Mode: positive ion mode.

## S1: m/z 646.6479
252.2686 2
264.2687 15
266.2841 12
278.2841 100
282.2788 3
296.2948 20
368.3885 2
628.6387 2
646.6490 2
Composition C43H84NO2+; not identified further. Observed at 1529 s.
Fragment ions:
m/z 264.2687 C18H34N+
m/z 266.2841 C18H36N+
m/z 278.2841 C19H36N+
m/z 296.2948 C19H38NO+
m/z 646.6490 C43H84NO2+ precursor

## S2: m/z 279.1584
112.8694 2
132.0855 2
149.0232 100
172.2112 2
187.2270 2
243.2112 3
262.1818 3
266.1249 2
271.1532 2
Ion C16H23O4+, likely [M+H]+ of C16H22O4; structure open. Likely class: Benzene and substituted derivatives. Observed at 1532 s.
Possible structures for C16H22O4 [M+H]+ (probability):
Diisobutyl phthalate, CC(C)COC(=O)c1ccccc1C(=O)OCC(C)C (0.29)
Dibutyl phthalate, CCCCOC(=O)c1ccccc1C(=O)OCCCC (0.07)
Octyl hydrogen phthalate, CCCCCCCCOC(=O)c1ccccc1C(=O)O (0.06)
not listed (0.58)
Fragment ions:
m/z 149.0232 C8H5O3+

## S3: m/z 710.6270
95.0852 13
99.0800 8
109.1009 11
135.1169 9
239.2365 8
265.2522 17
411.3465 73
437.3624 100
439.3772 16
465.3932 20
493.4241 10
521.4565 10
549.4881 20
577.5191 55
triacylglycerol; TG 40:1; C43H80O6; [M+NH4]+. Sum composition; the individual chains are not resolved. Observed at 1522 s.
Fragment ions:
m/z 95.0852 C7H11+
m/z 99.0800 C6H11O+
m/z 109.1009 C8H13+
m/z 135.1169 C10H15+
m/z 239.2365 C16H31O+
m/z 265.2522 C18H33O+
m/z 411.3465 C25H47O4+
m/z 437.3624 C27H49O4+
m/z 439.3772 C27H51O4+
m/z 465.3932 C29H53O4+
m/z 493.4241 C31H57O4+
m/z 521.4565 C33H61O4+
m/z 549.4881 C35H65O4+
m/z 577.5191 C37H69O4+

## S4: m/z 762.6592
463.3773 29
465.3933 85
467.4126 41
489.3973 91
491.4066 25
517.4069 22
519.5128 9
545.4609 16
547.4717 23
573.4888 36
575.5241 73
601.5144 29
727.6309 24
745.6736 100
Level 3: TG 44:3 | C47H84O6 | [M+NH4]+. Sum composition; the individual chains are not resolved. Observed at 1533 s.
Fragment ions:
m/z 463.3773 C29H51O4+
m/z 465.3933 C29H53O4+
m/z 519.5128 C35H67O2+
m/z 547.4717 C35H63O4+
m/z 573.4888 C37H65O4+
m/z 575.5241 C34H71O6+

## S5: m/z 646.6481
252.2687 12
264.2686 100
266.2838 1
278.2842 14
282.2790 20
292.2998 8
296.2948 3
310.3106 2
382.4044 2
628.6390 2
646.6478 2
Cer 18:1;O2/25:0, C43H85NO3, [M+H-H2O]+; ceramide by its class-specific fragments. Observed at 1538 s.
Fragment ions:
m/z 252.2687 C17H34N+
m/z 264.2686 C18H34N+
m/z 278.2842 C19H36N+
m/z 282.2790 C18H36NO+
m/z 292.2998 C20H38N+
m/z 646.6478 C43H84NO2+ precursor

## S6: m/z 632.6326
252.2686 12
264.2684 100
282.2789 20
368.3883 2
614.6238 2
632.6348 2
[M+H-H2O]+ of Cer 18:1;O2/24:0, C42H83NO3 (rule-based lipid annotation). Observed at 1516 s.
Fragment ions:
m/z 252.2686 C17H34N+
m/z 264.2684 C18H34N+
m/z 282.2789 C18H36NO+
m/z 632.6348 C42H82NO2+ precursor

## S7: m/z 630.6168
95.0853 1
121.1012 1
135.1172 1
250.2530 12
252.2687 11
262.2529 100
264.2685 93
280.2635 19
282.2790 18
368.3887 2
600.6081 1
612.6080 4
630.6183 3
Fragments are those of a ceramide. Mass fits Cer 42:2;O2, C42H81NO3, as [M+H-H2O]+. Observed at 1472 s.
Fragment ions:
m/z 250.2530 C17H32N+
m/z 252.2687 C17H34N+
m/z 262.2529 C18H32N+
m/z 264.2685 C18H34N+
m/z 280.2635 C18H34NO+
m/z 282.2790 C18H36NO+
m/z 630.6183 C42H80NO2+ precursor

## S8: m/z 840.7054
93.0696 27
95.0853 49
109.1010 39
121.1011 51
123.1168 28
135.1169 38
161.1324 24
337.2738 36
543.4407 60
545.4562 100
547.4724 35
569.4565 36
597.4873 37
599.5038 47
Level 3: TG 50:6 | C53H90O6 | [M+NH4]+. Observed at 1552 s.
Fragment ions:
m/z 93.0696 C7H9+
m/z 95.0853 C7H11+
m/z 109.1010 C8H13+
m/z 121.1011 C9H13+
m/z 123.1168 C9H15+
m/z 135.1169 C10H15+
m/z 161.1324 C12H17+
m/z 337.2738 C21H37O3+
m/z 543.4407 C35H59O4+
m/z 545.4562 C35H61O4+
m/z 547.4724 C35H63O4+
m/z 569.4565 C37H61O4+
m/z 597.4873 C39H65O4+
m/z 599.5038 C39H67O4+

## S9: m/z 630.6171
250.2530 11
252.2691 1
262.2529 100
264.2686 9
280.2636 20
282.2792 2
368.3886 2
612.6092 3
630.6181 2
Composition C42H80NO2+; not identified further. Observed at 1484 s.
Fragment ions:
m/z 250.2530 C17H32N+
m/z 262.2529 C18H32N+
m/z 264.2686 C18H34N+
m/z 280.2636 C18H34NO+
m/z 630.6181 C42H80NO2+ precursor

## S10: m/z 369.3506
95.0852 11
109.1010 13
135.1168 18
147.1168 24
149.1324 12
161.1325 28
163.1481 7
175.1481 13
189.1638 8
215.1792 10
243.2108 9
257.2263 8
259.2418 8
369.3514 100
Composition C27H45+; not identified further. Observed at 1531 s.
Fragment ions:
m/z 95.0852 C7H11+
m/z 109.1010 C8H13+
m/z 135.1168 C10H15+
m/z 147.1168 C11H15+
m/z 149.1324 C11H17+
m/z 161.1325 C12H17+
m/z 163.1481 C12H19+
m/z 175.1481 C13H19+
m/z 189.1638 C14H21+
m/z 215.1792 C16H23+
m/z 243.2108 C18H27+
m/z 257.2263 C19H29+
m/z 259.2418 C19H31+
m/z 369.3514 C27H45+ precursor

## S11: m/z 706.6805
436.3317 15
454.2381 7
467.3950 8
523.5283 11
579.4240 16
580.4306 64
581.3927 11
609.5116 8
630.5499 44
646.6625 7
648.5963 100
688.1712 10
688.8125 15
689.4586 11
Not annotated. Observed at 1478 s.

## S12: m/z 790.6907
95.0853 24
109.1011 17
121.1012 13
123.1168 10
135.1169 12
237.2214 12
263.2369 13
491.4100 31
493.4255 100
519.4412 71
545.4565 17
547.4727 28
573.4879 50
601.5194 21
[M+NH4]+ of TG 46:3, C49H88O6 (rule-based lipid annotation). Only the total of carbons and double bonds is known. Observed at 1562 s.
Fragment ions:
m/z 95.0853 C7H11+
m/z 109.1011 C8H13+
m/z 121.1012 C9H13+
m/z 123.1168 C9H15+
m/z 135.1169 C10H15+
m/z 237.2214 C16H29O+
m/z 263.2369 C18H31O+
m/z 491.4100 C31H55O4+
m/z 493.4255 C31H57O4+
m/z 519.4412 C33H59O4+
m/z 545.4565 C35H61O4+
m/z 547.4727 C35H63O4+
m/z 573.4879 C37H65O4+
m/z 601.5194 C39H69O4+

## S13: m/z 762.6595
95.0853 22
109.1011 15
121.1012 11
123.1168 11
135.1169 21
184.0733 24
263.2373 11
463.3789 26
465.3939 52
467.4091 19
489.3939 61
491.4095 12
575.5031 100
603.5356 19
triacylglycerol; TG 44:3; C47H84O6; [M+NH4]+. Sum composition; the individual chains are not resolved. Observed at 1543 s.
Fragment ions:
m/z 95.0853 C7H11+
m/z 109.1011 C8H13+
m/z 121.1012 C9H13+
m/z 123.1168 C9H15+
m/z 135.1169 C10H15+
m/z 263.2373 C18H31O+
m/z 463.3789 C29H51O4+
m/z 465.3939 C29H53O4+
m/z 467.4091 C29H55O4+
m/z 489.3939 C31H53O4+
m/z 491.4095 C31H55O4+
m/z 575.5031 C37H67O4+
m/z 603.5356 C39H71O4+

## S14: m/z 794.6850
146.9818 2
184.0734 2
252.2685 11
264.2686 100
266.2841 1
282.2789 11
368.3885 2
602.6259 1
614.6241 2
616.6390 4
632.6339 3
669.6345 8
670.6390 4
Ion C48H92NO7+, likely [M+H-H2O]+ of C48H93NO8; structure open. Observed at 1474 s.
Fragment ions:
m/z 252.2685 C17H34N+
m/z 264.2686 C18H34N+
m/z 282.2789 C18H36NO+
m/z 616.6390 C42H82NO+

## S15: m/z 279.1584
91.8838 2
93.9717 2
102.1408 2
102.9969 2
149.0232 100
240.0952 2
Ion C16H23O4+, likely [M+H]+ of C16H22O4; structure open. Observed at 1471 s.
Possible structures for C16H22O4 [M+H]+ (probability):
Diisobutyl phthalate, CC(C)COC(=O)c1ccccc1C(=O)OCC(C)C (0.29)
Dibutyl phthalate, CCCCOC(=O)c1ccccc1C(=O)OCCCC (0.08)
Octyl hydrogen phthalate, CCCCCCCCOC(=O)c1ccccc1C(=O)O (0.06)
not listed (0.57)
Fragment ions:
m/z 149.0232 C8H5O3+

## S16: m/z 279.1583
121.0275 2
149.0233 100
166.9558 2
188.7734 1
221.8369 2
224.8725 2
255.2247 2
Ion C16H23O4+, likely [M+H]+ of C16H22O4; structure open. Observed at 1504 s.
Possible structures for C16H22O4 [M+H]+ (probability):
Dibutyl phthalate, CCCCOC(=O)c1ccccc1C(=O)OCCCC (0.33)
Diisobutyl phthalate, CC(C)COC(=O)c1ccccc1C(=O)OCC(C)C (0.04)
Octyl hydrogen phthalate, CCCCCCCCOC(=O)c1ccccc1C(=O)O (0.04)
not listed (0.59)
Fragment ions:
m/z 149.0233 C8H5O3+

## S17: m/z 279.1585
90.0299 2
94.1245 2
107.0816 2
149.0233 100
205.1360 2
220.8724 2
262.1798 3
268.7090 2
Ion C16H23O4+, likely [M+H]+ of C16H22O4; structure open. Observed at 1481 s.
Possible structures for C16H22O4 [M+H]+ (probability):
Diisobutyl phthalate, CC(C)COC(=O)c1ccccc1C(=O)OCC(C)C (0.29)
Dibutyl phthalate, CCCCOC(=O)c1ccccc1C(=O)OCCCC (0.08)
Octyl hydrogen phthalate, CCCCCCCCOC(=O)c1ccccc1C(=O)O (0.06)
MEHP, CCCCC(CC)COC(=O)c1ccccc1C(=O)O (0.05)
not listed (0.52)
Fragment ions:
m/z 149.0233 C8H5O3+

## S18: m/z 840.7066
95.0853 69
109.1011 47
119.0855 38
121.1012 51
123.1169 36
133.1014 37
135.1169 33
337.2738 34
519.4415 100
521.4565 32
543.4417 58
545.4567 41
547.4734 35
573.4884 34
Lipid: TG 50:6 (C53H90O6, [M+NH4]+). Observed at 1561 s.
Fragment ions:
m/z 95.0853 C7H11+
m/z 109.1011 C8H13+
m/z 119.0855 C9H11+
m/z 121.1012 C9H13+
m/z 123.1169 C9H15+
m/z 133.1014 C10H13+
m/z 135.1169 C10H15+
m/z 337.2738 C21H37O3+
m/z 519.4415 C33H59O4+
m/z 521.4565 C33H61O4+
m/z 543.4417 C35H59O4+
m/z 545.4567 C35H61O4+
m/z 547.4734 C35H63O4+
m/z 573.4884 C37H65O4+

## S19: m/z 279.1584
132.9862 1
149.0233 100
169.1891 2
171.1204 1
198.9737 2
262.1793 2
Ion C16H23O4+, likely [M+H]+ of C16H22O4; structure open. Likely class: Benzene and substituted derivatives. Observed at 1492 s.
Possible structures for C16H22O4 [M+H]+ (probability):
Dibutyl phthalate, CCCCOC(=O)c1ccccc1C(=O)OCCCC (0.29)
Diisobutyl phthalate, CC(C)COC(=O)c1ccccc1C(=O)OCC(C)C (0.07)
Octyl hydrogen phthalate, CCCCCCCCOC(=O)c1ccccc1C(=O)O (0.06)
not listed (0.58)
Fragment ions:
m/z 149.0233 C8H5O3+

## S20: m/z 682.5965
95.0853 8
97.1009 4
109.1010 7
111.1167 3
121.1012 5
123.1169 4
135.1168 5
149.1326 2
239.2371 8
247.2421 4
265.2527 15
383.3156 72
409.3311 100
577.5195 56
Level 3: TG 38:1 | C41H76O6 | [M+NH4]+. Observed at 1483 s.
Fragment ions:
m/z 95.0853 C7H11+
m/z 109.1010 C8H13+
m/z 121.1012 C9H13+
m/z 135.1168 C10H15+
m/z 239.2371 C16H31O+
m/z 247.2421 C18H31+
m/z 265.2527 C18H33O+
m/z 383.3156 C23H43O4+
m/z 409.3311 C25H45O4+
m/z 577.5195 C37H69O4+

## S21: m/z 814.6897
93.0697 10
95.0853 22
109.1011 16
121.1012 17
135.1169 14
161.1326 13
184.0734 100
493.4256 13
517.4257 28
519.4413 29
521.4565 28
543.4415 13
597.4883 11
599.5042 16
Lipid: TG 48:5 (C51H88O6, [M+NH4]+). Observed at 1551 s.
Fragment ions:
m/z 93.0697 C7H9+
m/z 95.0853 C7H11+
m/z 109.1011 C8H13+
m/z 121.1012 C9H13+
m/z 135.1169 C10H15+
m/z 161.1326 C12H17+
m/z 493.4256 C31H57O4+
m/z 517.4257 C33H57O4+
m/z 519.4413 C33H59O4+
m/z 521.4565 C33H61O4+
m/z 543.4415 C35H59O4+
m/z 597.4883 C39H65O4+
m/z 599.5042 C39H67O4+

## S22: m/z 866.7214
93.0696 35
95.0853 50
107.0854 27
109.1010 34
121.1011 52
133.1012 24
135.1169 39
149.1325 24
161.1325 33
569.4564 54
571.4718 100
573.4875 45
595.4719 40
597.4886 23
Lipid: TG 52:7 (C55H92O6, [M+NH4]+). Only the total of carbons and double bonds is known. Observed at 1557 s.
Fragment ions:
m/z 93.0696 C7H9+
m/z 95.0853 C7H11+
m/z 107.0854 C8H11+
m/z 109.1010 C8H13+
m/z 121.1011 C9H13+
m/z 133.1012 C10H13+
m/z 135.1169 C10H15+
m/z 149.1325 C11H17+
m/z 161.1325 C12H17+
m/z 569.4564 C37H61O4+
m/z 571.4718 C37H63O4+
m/z 573.4875 C37H65O4+
m/z 595.4719 C39H63O4+
m/z 597.4886 C39H65O4+

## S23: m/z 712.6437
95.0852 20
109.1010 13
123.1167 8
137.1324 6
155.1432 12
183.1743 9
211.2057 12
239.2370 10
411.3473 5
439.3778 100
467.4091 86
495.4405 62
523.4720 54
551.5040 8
[M+NH4]+ of TG 40:0, C43H82O6 (rule-based lipid annotation). Observed at 1556 s.
Fragment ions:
m/z 95.0852 C7H11+
m/z 109.1010 C8H13+
m/z 123.1167 C9H15+
m/z 137.1324 C10H17+
m/z 155.1432 C10H19O+
m/z 183.1743 C12H23O+
m/z 211.2057 C14H27O+
m/z 239.2370 C16H31O+
m/z 411.3473 C25H47O4+
m/z 439.3778 C27H51O4+
m/z 467.4091 C29H55O4+
m/z 495.4405 C31H59O4+
m/z 523.4720 C33H63O4+
m/z 551.5040 C35H67O4+

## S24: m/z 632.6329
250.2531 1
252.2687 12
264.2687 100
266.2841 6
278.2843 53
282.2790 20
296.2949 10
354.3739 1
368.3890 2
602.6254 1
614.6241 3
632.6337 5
Level 3: Cer 42:1;O2 | C42H83NO3 | [M+H-H2O]+. Sum composition; the individual chains are not resolved. Observed at 1507 s.
Fragment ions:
m/z 252.2687 C17H34N+
m/z 264.2687 C18H34N+
m/z 266.2841 C18H36N+
m/z 278.2843 C19H36N+
m/z 282.2790 C18H36NO+
m/z 296.2949 C19H38NO+
m/z 632.6337 C42H82NO2+ precursor

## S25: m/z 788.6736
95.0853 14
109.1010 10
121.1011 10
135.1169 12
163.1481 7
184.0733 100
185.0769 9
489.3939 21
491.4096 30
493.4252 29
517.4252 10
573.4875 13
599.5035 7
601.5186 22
Lipid: TG 46:4 (C49H86O6, [M+NH4]+). Only the total of carbons and double bonds is known. Observed at 1542 s.
Fragment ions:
m/z 95.0853 C7H11+
m/z 109.1010 C8H13+
m/z 121.1011 C9H13+
m/z 135.1169 C10H15+
m/z 163.1481 C12H19+
m/z 489.3939 C31H53O4+
m/z 491.4096 C31H55O4+
m/z 493.4252 C31H57O4+
m/z 517.4252 C33H57O4+
m/z 573.4875 C37H65O4+
m/z 599.5035 C39H67O4+
m/z 601.5186 C39H69O4+

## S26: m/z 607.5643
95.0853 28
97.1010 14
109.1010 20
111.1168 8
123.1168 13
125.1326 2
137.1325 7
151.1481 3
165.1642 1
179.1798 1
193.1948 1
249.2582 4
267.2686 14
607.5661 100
Composition C39H75O4+; not identified further. Likely class: Glycerolipids. Observed at 1502 s.
Fragment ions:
m/z 95.0853 C7H11+
m/z 97.1010 C7H13+
m/z 109.1010 C8H13+
m/z 111.1168 C8H15+
m/z 123.1168 C9H15+
m/z 125.1326 C9H17+
m/z 137.1325 C10H17+
m/z 151.1481 C11H19+
m/z 249.2582 C18H33+
m/z 267.2686 C18H35O+
m/z 607.5661 C39H75O4+ precursor

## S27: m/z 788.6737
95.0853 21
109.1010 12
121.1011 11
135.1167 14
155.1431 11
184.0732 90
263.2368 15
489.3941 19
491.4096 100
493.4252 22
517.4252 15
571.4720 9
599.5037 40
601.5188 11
[M+NH4]+ of TG 46:4, C49H86O6 (rule-based lipid annotation). Only the total of carbons and double bonds is known. Observed at 1533 s.
Fragment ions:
m/z 95.0853 C7H11+
m/z 109.1010 C8H13+
m/z 121.1011 C9H13+
m/z 135.1167 C10H15+
m/z 155.1431 C10H19O+
m/z 263.2368 C18H31O+
m/z 489.3941 C31H53O4+
m/z 491.4096 C31H55O4+
m/z 493.4252 C31H57O4+
m/z 517.4252 C33H57O4+
m/z 571.4720 C37H63O4+
m/z 599.5037 C39H67O4+
m/z 601.5188 C39H69O4+

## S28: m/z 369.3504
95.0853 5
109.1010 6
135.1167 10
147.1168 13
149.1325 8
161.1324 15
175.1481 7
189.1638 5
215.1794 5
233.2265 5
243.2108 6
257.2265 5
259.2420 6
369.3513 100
Composition C27H45+; not identified further. Observed at 1521 s.
Fragment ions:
m/z 95.0853 C7H11+
m/z 109.1010 C8H13+
m/z 135.1167 C10H15+
m/z 147.1168 C11H15+
m/z 149.1325 C11H17+
m/z 161.1324 C12H17+
m/z 175.1481 C13H19+
m/z 189.1638 C14H21+
m/z 215.1794 C16H23+
m/z 233.2265 C17H29+
m/z 243.2108 C18H27+
m/z 257.2265 C19H29+
m/z 259.2420 C19H31+
m/z 369.3513 C27H45+ precursor

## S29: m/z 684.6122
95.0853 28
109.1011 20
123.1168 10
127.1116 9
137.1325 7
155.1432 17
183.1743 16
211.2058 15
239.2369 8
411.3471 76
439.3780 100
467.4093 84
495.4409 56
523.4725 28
triacylglycerol; TG 38:0; C41H78O6; [M+NH4]+. Only the total of carbons and double bonds is known. Observed at 1514 s.
Fragment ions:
m/z 95.0853 C7H11+
m/z 109.1011 C8H13+
m/z 123.1168 C9H15+
m/z 127.1116 C8H15O+
m/z 137.1325 C10H17+
m/z 155.1432 C10H19O+
m/z 183.1743 C12H23O+
m/z 211.2058 C14H27O+
m/z 239.2369 C16H31O+
m/z 411.3471 C25H47O4+
m/z 439.3780 C27H51O4+
m/z 467.4093 C29H55O4+
m/z 495.4409 C31H59O4+
m/z 523.4725 C33H63O4+

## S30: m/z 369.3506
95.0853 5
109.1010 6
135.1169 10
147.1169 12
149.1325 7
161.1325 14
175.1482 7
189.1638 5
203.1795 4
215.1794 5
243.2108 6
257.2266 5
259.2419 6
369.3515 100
Composition C27H45+; not identified further. Likely class: Steroids and steroid derivatives. Observed at 1512 s.
Fragment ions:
m/z 95.0853 C7H11+
m/z 109.1010 C8H13+
m/z 135.1169 C10H15+
m/z 147.1169 C11H15+
m/z 149.1325 C11H17+
m/z 161.1325 C12H17+
m/z 175.1482 C13H19+
m/z 189.1638 C14H21+
m/z 203.1795 C15H23+
m/z 215.1794 C16H23+
m/z 243.2108 C18H27+
m/z 257.2266 C19H29+
m/z 259.2419 C19H31+
m/z 369.3515 C27H45+ precursor

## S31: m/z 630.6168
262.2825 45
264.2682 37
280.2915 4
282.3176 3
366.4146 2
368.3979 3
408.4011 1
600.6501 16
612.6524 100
Level 3: Cer 18:1;O2/24:1 | C42H81NO3 | [M+H-H2O]+. Observed at 1473 s.
Fragment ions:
m/z 264.2682 C18H34N+

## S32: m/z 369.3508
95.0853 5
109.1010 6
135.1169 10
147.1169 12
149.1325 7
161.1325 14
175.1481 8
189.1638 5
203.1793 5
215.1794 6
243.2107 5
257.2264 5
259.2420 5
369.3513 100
Composition C27H45+; not identified further. Observed at 1543 s.
Fragment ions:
m/z 95.0853 C7H11+
m/z 109.1010 C8H13+
m/z 135.1169 C10H15+
m/z 147.1169 C11H15+
m/z 149.1325 C11H17+
m/z 161.1325 C12H17+
m/z 175.1481 C13H19+
m/z 189.1638 C14H21+
m/z 203.1793 C15H23+
m/z 215.1794 C16H23+
m/z 243.2107 C18H27+
m/z 257.2264 C19H29+
m/z 259.2420 C19H31+
m/z 369.3513 C27H45+ precursor

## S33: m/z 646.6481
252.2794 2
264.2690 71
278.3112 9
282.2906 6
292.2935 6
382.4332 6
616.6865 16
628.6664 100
[M+H-H2O]+ of Cer 18:1;O2/25:0, C43H85NO3 (rule-based lipid annotation). Observed at 1539 s.
Fragment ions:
m/z 264.2690 C18H34N+

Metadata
Mass spectrometer: LTQ Velos ETD
Study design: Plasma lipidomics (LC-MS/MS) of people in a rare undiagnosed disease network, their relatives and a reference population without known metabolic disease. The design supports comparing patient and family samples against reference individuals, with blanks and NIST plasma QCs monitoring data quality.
Run type: pooled QC
Method: LC-MS/MS lipidomics positive mode
Study: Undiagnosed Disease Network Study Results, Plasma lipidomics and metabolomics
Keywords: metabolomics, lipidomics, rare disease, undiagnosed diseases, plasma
